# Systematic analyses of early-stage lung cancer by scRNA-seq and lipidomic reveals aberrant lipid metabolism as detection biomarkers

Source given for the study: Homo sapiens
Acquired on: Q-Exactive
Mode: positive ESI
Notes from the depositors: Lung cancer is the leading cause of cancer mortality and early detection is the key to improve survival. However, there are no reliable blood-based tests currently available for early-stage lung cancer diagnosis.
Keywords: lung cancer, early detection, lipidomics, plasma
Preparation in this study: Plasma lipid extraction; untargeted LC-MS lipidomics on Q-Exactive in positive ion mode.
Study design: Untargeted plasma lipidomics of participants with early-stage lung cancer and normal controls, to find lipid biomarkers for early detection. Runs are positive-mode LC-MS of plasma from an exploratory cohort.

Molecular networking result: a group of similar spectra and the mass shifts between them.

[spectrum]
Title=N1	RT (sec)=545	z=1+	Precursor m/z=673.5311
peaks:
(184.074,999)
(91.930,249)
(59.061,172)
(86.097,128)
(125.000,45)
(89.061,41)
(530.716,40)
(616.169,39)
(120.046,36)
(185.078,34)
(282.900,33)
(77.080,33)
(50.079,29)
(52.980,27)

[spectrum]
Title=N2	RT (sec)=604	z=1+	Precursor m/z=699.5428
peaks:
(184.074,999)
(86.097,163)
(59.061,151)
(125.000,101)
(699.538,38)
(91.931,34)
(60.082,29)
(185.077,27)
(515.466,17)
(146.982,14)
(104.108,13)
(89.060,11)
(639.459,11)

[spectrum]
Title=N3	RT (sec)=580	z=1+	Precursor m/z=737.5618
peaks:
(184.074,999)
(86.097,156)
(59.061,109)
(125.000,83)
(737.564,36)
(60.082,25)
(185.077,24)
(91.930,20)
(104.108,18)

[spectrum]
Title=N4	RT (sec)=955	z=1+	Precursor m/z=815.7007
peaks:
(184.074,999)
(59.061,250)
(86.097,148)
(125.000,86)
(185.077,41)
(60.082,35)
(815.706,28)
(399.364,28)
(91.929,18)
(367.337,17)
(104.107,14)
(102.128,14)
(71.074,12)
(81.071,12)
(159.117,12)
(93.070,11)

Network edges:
N2 to N3: +38.019, +C3H2
N3 to N4: +78.139, +C5H18
N1 to N2: +26.012, +C2H2

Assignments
N3: Peaks explained: 125.000 C2H6O4P+, 86.097 C5H12N+, 59.061 C2H7N2+. [M+H]+ of SM 37:5;O2, C42H77N2O6P.
N2: SM 34:3;O2, C39H75N2O6P, [M+H]+; sphingomyelin by its class-specific fragments.
N4: SM 42:1;O2, C47H95N2O6P, [M+H]+; sphingomyelin by its class-specific fragments. Only the total of carbons and double bonds is known.
N1: Fragments are those of a sphingomyelin. Mass fits SM 32:2;O2, C37H73N2O6P, as [M+H]+. Only the total of carbons and double bonds is known.
